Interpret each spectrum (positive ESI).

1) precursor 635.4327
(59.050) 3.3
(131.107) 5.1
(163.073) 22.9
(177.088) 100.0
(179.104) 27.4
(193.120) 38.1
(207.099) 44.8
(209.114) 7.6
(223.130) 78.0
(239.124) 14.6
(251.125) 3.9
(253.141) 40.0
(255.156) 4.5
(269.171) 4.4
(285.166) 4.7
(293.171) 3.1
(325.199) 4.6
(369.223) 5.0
Not annotated. It comes off at 8.1 min.

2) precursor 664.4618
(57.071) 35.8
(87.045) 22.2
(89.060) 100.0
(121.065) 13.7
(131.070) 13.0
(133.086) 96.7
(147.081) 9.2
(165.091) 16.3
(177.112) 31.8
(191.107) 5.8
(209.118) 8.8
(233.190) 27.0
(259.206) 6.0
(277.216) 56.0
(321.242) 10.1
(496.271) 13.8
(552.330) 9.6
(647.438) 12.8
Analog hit: Nonoxynol-9 | CCCCCCCCCc1ccc(OCCOCCOCCOCCOCCOCCOCCOCCOCCO)cc1 | [M+NH4]+ | delta +30.0106 | +CH2O. Likely C34H62O11, observed as [M+NH4]+. Treat the relationship as a lead only. It comes off at 8.2 min.
Assigned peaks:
- 647.438 C34H63O11+ (NH3 lost)
- 321.242 C20H33O3+
- 277.216 C18H29O2+
- 209.118 C12H17O3+
- 191.107 C12H15O2+
- 177.112 C8H17O4+
- 165.091 C10H13O2+
- 147.081 C10H11O+
- 133.086 C6H13O3+
- 131.070 C6H11O3+
- 121.065 C8H9O+
- 89.060 C4H9O2+
- 87.045 C4H7O2+
- 57.071 C4H9+

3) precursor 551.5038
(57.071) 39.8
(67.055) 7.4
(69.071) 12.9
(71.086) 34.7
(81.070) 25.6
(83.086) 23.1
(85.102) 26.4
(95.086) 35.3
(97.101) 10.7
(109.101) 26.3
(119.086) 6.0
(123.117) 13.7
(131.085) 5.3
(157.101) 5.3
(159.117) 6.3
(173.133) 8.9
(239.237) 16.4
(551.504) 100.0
The ion is C35H67O4+. Likely class: Glycerolipids. Confidence 1.00. It comes off at 8.0 min.
Assigned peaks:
- 551.504 C35H67O4+ precursor
- 239.237 C16H31O+
- 173.133 C13H17+
- 159.117 C12H15+
- 157.101 C12H13+
- 131.085 C10H11+
- 123.117 C9H15+
- 119.086 C9H11+
- 109.101 C8H13+
- 97.101 C7H13+
- 95.086 C7H11+
- 85.102 C6H13+
- 83.086 C6H11+
- 81.070 C6H9+
- 71.086 C5H11+
- 69.071 C5H9+
- 67.055 C5H7+
- 57.071 C4H9+

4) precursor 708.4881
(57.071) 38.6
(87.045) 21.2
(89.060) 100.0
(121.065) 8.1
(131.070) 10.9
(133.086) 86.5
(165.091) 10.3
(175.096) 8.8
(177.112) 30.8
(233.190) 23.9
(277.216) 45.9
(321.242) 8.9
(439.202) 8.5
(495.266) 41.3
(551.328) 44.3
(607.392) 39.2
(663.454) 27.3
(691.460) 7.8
The ion is C36H70NO12+. Confidence 0.99. It comes off at 8.1 min.
Assigned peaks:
- 691.460 C36H67O12+ (NH3 lost)
- 321.242 C20H33O3+
- 277.216 C18H29O2+
- 233.190 C16H25O+
- 177.112 C8H17O4+
- 175.096 C8H15O4+
- 165.091 C10H13O2+
- 133.086 C6H13O3+
- 131.070 C6H11O3+
- 121.065 C8H9O+
- 89.060 C4H9O2+
- 87.045 C4H7O2+
- 57.071 C4H9+

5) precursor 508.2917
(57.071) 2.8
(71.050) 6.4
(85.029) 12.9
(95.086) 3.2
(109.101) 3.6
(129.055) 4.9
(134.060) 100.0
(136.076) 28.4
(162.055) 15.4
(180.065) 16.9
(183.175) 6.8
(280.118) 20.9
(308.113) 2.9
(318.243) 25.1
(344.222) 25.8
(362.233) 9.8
C27H42NO8+; most likely C27H41NO8 as [M+H]+. No structure assigned. Confidence 0.93. It comes off at 7.7 min.
Ranked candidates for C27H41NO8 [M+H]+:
- CCCCCCCCCCCC(=O)NC(=Cc1ccc(OC2OC(C)C(O)C(O)C2O)cc1)C(=O)O (in silico) (19%)
- none of these (81%)
Assigned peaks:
- 362.233 C21H32NO4+
- 344.222 C21H30NO3+
- 318.243 C20H32NO2+
- 280.118 C14H18NO5+
- 183.175 C12H23O+
- 180.065 C9H10NO3+
- 162.055 C9H8NO2+
- 136.076 C8H10NO+
- 134.060 C8H8NO+
- 129.055 C6H9O3+
- 85.029 C4H5O2+
- 71.050 C4H7O+

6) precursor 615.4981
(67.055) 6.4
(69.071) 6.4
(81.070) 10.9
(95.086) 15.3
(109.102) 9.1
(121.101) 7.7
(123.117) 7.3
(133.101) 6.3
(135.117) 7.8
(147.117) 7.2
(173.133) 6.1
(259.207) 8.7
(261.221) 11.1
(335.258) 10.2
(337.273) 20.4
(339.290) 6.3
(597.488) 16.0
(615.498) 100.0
C39H67O5+; most likely C39H66O5 as [M+H]+. No structure assigned. Likely class: Glycerolipids. Confidence 0.94. It comes off at 7.7 min.
Assigned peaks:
- 615.498 C39H67O5+ precursor
- 597.488 C39H65O4+ (H2O lost)
- 339.290 C21H39O3+
- 337.273 C21H37O3+
- 335.258 C21H35O3+
- 261.221 C18H29O+
- 259.207 C18H27O+
- 173.133 C13H17+
- 147.117 C11H15+
- 135.117 C10H15+
- 133.101 C10H13+
- 123.117 C9H15+
- 121.101 C9H13+
- 109.102 C8H13+
- 95.086 C7H11+
- 81.070 C6H9+
- 69.071 C5H9+
- 67.055 C5H7+

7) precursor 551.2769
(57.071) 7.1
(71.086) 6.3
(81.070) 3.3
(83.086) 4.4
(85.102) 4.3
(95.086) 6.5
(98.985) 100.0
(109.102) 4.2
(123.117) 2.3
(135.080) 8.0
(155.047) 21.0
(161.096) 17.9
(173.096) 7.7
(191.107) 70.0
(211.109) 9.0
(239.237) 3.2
The ion is C29H44O8P+. Confidence 0.91. It comes off at 8.1 min.
Assigned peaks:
- 211.109 C8H20O4P+
- 191.107 C12H15O2+
- 173.096 C12H13O+
- 161.096 C11H13O+
- 155.047 C4H12O4P+
- 135.080 C9H11O+
- 109.102 C8H13+
- 98.985 H4O4P+
- 95.086 C7H11+
- 85.102 C6H13+
- 83.086 C6H11+
- 71.086 C5H11+
- 57.071 C4H9+

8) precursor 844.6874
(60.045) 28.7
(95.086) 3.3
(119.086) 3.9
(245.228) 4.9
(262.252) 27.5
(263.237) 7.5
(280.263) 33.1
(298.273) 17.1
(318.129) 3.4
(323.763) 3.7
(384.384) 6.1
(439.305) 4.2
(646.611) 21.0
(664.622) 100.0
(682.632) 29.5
C48H94NO10+; most likely C48H93NO10 as [M+H]+. No structure assigned. Likely class: Sphingolipids. Confidence 0.98. It comes off at 8.0 min.
Assigned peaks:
- 682.632 C42H84NO5+
- 664.622 C42H82NO4+
- 646.611 C42H80NO3+
- 439.305 C25H43O6+
- 384.384 C24H50NO2+
- 298.273 C18H36NO2+
- 280.263 C18H34NO+
- 263.237 C18H31O+
- 262.252 C18H32N+
- 60.045 C2H6NO+

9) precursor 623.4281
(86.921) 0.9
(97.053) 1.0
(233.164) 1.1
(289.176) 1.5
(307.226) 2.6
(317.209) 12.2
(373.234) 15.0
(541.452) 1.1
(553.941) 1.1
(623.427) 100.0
Unknown. It comes off at 8.3 min.

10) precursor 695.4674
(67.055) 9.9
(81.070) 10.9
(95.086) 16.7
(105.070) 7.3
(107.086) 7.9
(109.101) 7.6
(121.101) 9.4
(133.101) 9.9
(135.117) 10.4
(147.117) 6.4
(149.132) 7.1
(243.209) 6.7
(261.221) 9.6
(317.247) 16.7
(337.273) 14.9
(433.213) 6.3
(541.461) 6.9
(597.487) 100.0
C39H68O8P+; most likely C39H67O8P as [M+H]+. No structure assigned. Likely class: Glycerophospholipids. Confidence 0.95. It comes off at 8.5 min.
Assigned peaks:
- 597.487 C39H65O4+ (H3PO4 lost)
- 541.461 C36H61O3+
- 337.273 C21H37O3+
- 317.247 C21H33O2+
- 261.221 C18H29O+
- 149.132 C11H17+
- 147.117 C11H15+
- 135.117 C10H15+
- 133.101 C10H13+
- 121.101 C9H13+
- 109.101 C8H13+
- 107.086 C8H11+
- 105.070 C8H9+
- 95.086 C7H11+
- 81.070 C6H9+
- 67.055 C5H7+

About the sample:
Species: Ulmus rubra
MS platform: Orbitrap Fusion
Material: stem
Setting: botanical garden, adult live plants
Study: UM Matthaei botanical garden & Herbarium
